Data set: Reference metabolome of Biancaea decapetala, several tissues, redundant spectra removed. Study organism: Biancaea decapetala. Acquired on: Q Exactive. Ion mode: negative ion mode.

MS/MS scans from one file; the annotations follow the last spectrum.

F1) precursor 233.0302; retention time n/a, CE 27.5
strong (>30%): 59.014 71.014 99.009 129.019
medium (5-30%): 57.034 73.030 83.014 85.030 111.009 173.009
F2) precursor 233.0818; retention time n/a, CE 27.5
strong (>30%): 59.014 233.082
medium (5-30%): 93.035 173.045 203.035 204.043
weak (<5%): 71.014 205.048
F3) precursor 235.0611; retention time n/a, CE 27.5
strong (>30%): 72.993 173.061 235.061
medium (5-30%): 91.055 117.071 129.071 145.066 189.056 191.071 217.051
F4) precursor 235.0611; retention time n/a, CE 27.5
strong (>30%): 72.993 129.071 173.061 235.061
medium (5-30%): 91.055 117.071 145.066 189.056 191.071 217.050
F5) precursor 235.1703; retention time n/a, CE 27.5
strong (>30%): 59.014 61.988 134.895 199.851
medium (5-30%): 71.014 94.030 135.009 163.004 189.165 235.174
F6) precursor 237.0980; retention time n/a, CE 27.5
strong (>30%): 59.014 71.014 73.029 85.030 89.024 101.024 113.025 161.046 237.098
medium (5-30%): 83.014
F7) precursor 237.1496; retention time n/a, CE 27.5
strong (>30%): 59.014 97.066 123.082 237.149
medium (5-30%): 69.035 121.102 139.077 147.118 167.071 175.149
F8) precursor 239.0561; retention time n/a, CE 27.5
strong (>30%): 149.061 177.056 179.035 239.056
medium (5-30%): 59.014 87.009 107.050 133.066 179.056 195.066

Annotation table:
F1 (233.0302): C8H9O8-; most likely C8H10O8 as [M-H]-. No structure assigned. Estimated probability 0.98.
Fragment ions: 57.034 = C3H5O- | 59.014 = C2H3O2- | 71.014 = C3H3O2- | 73.030 = C3H5O2- | 83.014 = C4H3O2- | 85.030 = C4H5O2- | 99.009 = C4H3O3- | 111.009 = C5H3O3- | 129.019 = C5H5O4- | 173.009 = C6H5O6- loss of C2H4O2
F2 (233.0818): C13H13O4-; most likely C13H14O4 as [M-H]-. No structure assigned. Likely class: Benzopyrans.
Fragment ions: 59.014 = C2H3O2- | 71.014 = C3H3O2- | 93.035 = C6H5O- | 203.035 = C11H7O4- loss of C2H6 | 204.043 = C11H8O4-• | 233.082 = precursor
Structure candidates for C13H14O4 [M-H]-, most likely first: 2-[(2S)-butan-2-yl]-5,7-dihydroxychromen-4-one, CCC(C)c1cc(=O)c2c(O)cc(O)cc2o1 (0.24) | 4-butan-2-yl-6,7-dihydroxychromen-2-one, CCC(C)c1cc(=O)oc2cc(O)c(O)cc12 (0.12) | COc1cc2c(c3c1C(=O)CC(C)O3)CCO2 (0.09) | CCC(C)c1cc(=O)c2cc(O)cc(O)c2o1 (0.04) | something else (0.51)
F3 (235.0611): The ion is C12H11O5-.
Fragment ions: 72.993 = C2HO3- | 91.055 = C7H7- | 117.071 = C9H9- | 129.071 = C10H9- | 145.066 = C10H9O- loss of C2H2O4 | 173.061 = C11H9O2- loss of CH2O3 | 189.056 = C11H9O3- loss of CH2O2 | 191.071 = C11H11O3- loss of CO2 | 217.051 = C12H9O4- loss of H2O | 235.061 = precursor
F4 (235.0611): The ion is C12H11O5-.
Fragment ions: 72.993 = C2HO3- | 91.055 = C7H7- | 117.071 = C9H9- | 129.071 = C10H9- | 145.066 = C10H9O- loss of C2H2O4 | 173.061 = C11H9O2- loss of CH2O3 | 189.056 = C11H9O3- loss of CH2O2 | 191.071 = C11H11O3- loss of CO2 | 217.050 = C12H9O4- loss of H2O | 235.061 = precursor
F5 (235.1703): The ion is C15H23O2-.
Fragment ions: 59.014 = C2H3O2- | 71.014 = C3H3O2- | 189.165 = C14H21- loss of CH2O2
F6 (237.0980): The ion is C9H17O7-. Likely class: Organooxygen compounds.
Fragment ions: 59.014 = C2H3O2- | 71.014 = C3H3O2- | 73.029 = C3H5O2- | 83.014 = C4H3O2- | 85.030 = C4H5O2- | 89.024 = C3H5O3- | 101.024 = C4H5O3- | 113.025 = C5H5O3- | 161.046 = C6H9O5- loss of C3H8O2 | 237.098 = precursor
F7 (237.1496): The ion is C14H21O3-. Likely class: Fatty Acyls. Estimated probability 1.00.
Fragment ions: 59.014 = C2H3O2- | 69.035 = C4H5O- | 97.066 = C6H9O- | 121.102 = C9H13- | 123.082 = C8H11O- | 139.077 = C8H11O2- loss of C6H10O | 147.118 = C11H15- loss of C3H6O3 | 167.071 = C9H11O3- loss of C5H10 | 175.149 = C13H19- loss of CH2O3 | 237.149 = precursor
F8 (239.0561): Formula C11H12O6, ion [M-H]-. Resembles Eucomic acid (O=C(O)CC(O)(Cc1ccc(O)cc1)C(=O)O) but not peak for peak; possibly an isomer. (Phenylpropanoids and polyketides / Phenylpropanoic acids).
Fragment ions: 87.009 = C3H3O3- | 107.050 = C7H7O- | 133.066 = C9H9O- | 149.061 = C9H9O2- loss of C2H2O4 | 177.056 = C10H9O3- loss of CH2O3 | 179.035 = C9H7O4- loss of C2H4O2 | 195.066 = C10H11O4- loss of CO2 | 239.056 = precursor
